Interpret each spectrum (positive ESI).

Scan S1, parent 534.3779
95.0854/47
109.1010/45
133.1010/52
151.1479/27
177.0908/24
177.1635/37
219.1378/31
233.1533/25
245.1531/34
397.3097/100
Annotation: Likely formula C31H48O6 ([M+NH4]+, ion C31H52NO6+). Likely class: Prenol lipids. (p = 0.99). Retention time: 5.6 min.
Peaks: 397.3097 C27H41O2+; 245.1531 C16H21O2+; 233.1533 C15H21O2+; 219.1378 C14H19O2+; 177.1635 C13H21+; 177.0908 C11H13O2+; 151.1479 C11H19+; 133.1010 C10H13+; 109.1010 C8H13+; 95.0854 C7H11+

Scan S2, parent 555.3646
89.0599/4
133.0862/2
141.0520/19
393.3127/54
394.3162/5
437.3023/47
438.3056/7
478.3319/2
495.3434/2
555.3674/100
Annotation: Likely formula C32H52O6 ([M+Na]+, ion C32H52NaO6+). Likely class: Prenol lipids. (p = 0.97). Retention time: 5.6 min.
Structure candidates for C32H52O6 [M+Na]+, most likely first: CCC(O)CC(=O)OC1CC2C3(C)CCC4C(C)(CC)CCCC4(C)C3CC(O)C2(C)C(C=O)C1C(C)=O (0.29); CCC(O)CC(=O)OC1CC2C(C)(CC1C(C)=O)C(OC(C)=O)CC1C3(C)CCCC(C)(C)C3CCC21C (in silico) (0.03); other (0.68)
Peaks: 555.3674 precursor; 437.3023 C27H42NaO3+; 393.3127 C26H42NaO+; 141.0520 C5H10NaO3+

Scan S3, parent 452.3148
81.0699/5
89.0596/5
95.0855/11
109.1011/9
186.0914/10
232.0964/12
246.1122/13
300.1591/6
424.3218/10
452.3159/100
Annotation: Composition C29H42NO3+; not identified further. (p = 0.98). Retention time: 5.6 min.
Peaks: 452.3159 precursor; 424.3218 C28H42NO2+ (CO lost); 300.1591 C18H22NO3+; 246.1122 C14H16NO3+; 232.0964 C13H14NO3+; 186.0914 C12H12NO+; 109.1011 C8H13+; 95.0855 C7H11+; 81.0699 C6H9+

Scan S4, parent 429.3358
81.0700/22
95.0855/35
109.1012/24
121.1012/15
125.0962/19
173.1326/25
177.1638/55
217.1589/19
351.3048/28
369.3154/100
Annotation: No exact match. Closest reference: 2a-Acetoxy-3,22-stictandione, CC(=O)OC1CC2(C)C(CCC3(C)C2CCC2C4(C)CCC(C)(C)C(=O)C4CCC23C)C(C)(C)C1=O ([M+H]+ 499.3782), shifted by -70.0419 (-C4H6O). (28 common, 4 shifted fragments) Formula C28H44O3, [M+H]+. The formula is firmer than the structure. Retention time: 5.7 min.
Peaks: 369.3154 C26H41O+ (C2H4O2 lost); 351.3048 C26H39+ (C2H6O3 lost); 177.1638 C13H21+; 173.1326 C13H17+; 125.0962 C8H13O+; 121.1012 C9H13+; 109.1012 C8H13+; 95.0855 C7H11+; 81.0700 C6H9+

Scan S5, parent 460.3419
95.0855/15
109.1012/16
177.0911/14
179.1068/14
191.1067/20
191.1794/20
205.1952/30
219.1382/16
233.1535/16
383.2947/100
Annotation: Composition C28H46NO4+; not identified further. (p = 1.00). Retention time: 5.7 min.
Peaks: 383.2947 C26H39O2+ (C2H7NO2 lost); 233.1535 C15H21O2+; 219.1382 C14H19O2+; 205.1952 C15H25+; 191.1794 C14H23+; 191.1067 C12H15O2+; 179.1068 C11H15O2+; 177.0911 C11H13O2+; 109.1012 C8H13+; 95.0855 C7H11+

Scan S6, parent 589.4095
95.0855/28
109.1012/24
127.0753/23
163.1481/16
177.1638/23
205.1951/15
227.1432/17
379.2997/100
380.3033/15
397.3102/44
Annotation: Likely formula C35H56O7 ([M+H]+, ion C35H57O7+). (p = 0.97). Retention time: 5.7 min.
Peaks: 397.3102 C27H41O2+; 379.2997 C27H39O+; 227.1432 C16H19O+; 205.1951 C15H25+; 177.1638 C13H21+; 163.1481 C12H19+; 127.0753 C7H11O2+; 109.1012 C8H13+; 95.0855 C7H11+

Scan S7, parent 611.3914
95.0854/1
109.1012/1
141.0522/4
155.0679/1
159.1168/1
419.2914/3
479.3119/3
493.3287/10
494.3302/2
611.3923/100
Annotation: Likely formula C35H56O7 ([M+Na]+, ion C35H56NaO7+). (p = 0.99). Retention time: 5.7 min.
Structure candidates for C35H56O7 [M+Na]+, most likely first: CC(C)=CC1CC(C2CC=C3C2(C)CCC2C(C)(CCC(=O)O)C(C(C)(C)O)CC(OC(=O)C(O)C(C)C)C32C)CO1 (0.31); CCOC1CC2C3(C)CCC4C(C)(CC)CCCC4(C)C3CC(OC(=O)CC(O)C(C)C)C2(C)C2=C1C(C)(O)OC2=O (0.13); other (0.56)
Peaks: 611.3923 precursor; 493.3287 C30H46NaO4+; 479.3119 C29H44NaO4+; 419.2914 C27H40NaO2+; 159.1168 C12H15+; 155.0679 C6H12NaO3+; 141.0522 C5H10NaO3+; 109.1012 C8H13+; 95.0854 C7H11+

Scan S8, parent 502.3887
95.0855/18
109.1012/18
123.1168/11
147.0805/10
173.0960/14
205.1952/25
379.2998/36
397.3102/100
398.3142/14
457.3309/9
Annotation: Likely formula C31H48O4 ([M+NH4]+, ion C31H52NO4+). (p = 0.99). Retention time: 5.7 min.
Peaks: 457.3309 C29H45O4+ (C2H7N lost); 397.3102 C27H41O2+; 205.1952 C15H25+; 173.0960 C12H13O+; 147.0805 C10H11O+; 123.1168 C9H15+; 109.1012 C8H13+; 95.0855 C7H11+

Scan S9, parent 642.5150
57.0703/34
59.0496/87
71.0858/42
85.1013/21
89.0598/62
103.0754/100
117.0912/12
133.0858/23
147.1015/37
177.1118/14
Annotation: Likely formula C33H68O10 ([M+NH4]+, ion C33H72NO10+). Likely class: Organooxygen compounds. (p = 0.94). Retention time: 5.7 min.
Structure candidates for C33H68O10 [M+NH4]+, most likely first: CCCCCCCCCCCCCCOCCOCCOCCOCCOCCOCCOCCOCCOCCOC (in silico) (0.22); other (0.78)
Peaks: 177.1118 C8H17O4+; 147.1015 C7H15O3+; 133.0858 C6H13O3+; 117.0912 C6H13O2+; 103.0754 C5H11O2+; 89.0598 C4H9O2+; 85.1013 C6H13+; 71.0858 C5H11+; 59.0496 C3H7O+; 57.0703 C4H9+

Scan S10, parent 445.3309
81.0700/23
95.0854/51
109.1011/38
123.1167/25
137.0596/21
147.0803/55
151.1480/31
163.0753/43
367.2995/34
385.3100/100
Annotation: Composition C28H45O4+; not identified further. (p = 1.00). Retention time: 5.8 min.
Peaks: 385.3100 C26H41O2+ (C2H4O2 lost); 367.2995 C26H39O+ (C2H6O3 lost); 163.0753 C10H11O2+; 151.1480 C11H19+; 147.0803 C10H11O+; 137.0596 C8H9O2+; 123.1167 C9H15+; 109.1011 C8H13+; 95.0854 C7H11+; 81.0700 C6H9+

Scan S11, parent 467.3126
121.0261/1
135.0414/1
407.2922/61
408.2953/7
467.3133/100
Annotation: Likely formula C28H44O4 ([M+Na]+, ion C28H44NaO4+). (p = 0.97). Retention time: 5.8 min.
Peaks: 467.3133 precursor; 407.2922 C26H40NaO2+ (C2H4O2 lost)

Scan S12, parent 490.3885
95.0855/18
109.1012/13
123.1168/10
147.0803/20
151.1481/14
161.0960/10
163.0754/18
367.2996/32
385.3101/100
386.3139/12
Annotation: Likely formula C30H48O4 ([M+NH4]+, ion C30H52NO4+). (p = 0.98). Retention time: 5.8 min.
Peaks: 385.3101 C26H41O2+; 163.0754 C10H11O2+; 161.0960 C11H13O+; 151.1481 C11H19+; 147.0803 C10H11O+; 123.1168 C9H15+; 109.1012 C8H13+; 95.0855 C7H11+

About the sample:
Source given for the study: environmental samples
Instrument: Q Exactive
Preparation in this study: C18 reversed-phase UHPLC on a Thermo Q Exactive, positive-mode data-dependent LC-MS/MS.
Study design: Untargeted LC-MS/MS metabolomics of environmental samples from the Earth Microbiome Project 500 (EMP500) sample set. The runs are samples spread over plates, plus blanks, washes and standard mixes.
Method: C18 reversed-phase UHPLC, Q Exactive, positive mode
Title: EMP 500 Metabolomics
Keywords: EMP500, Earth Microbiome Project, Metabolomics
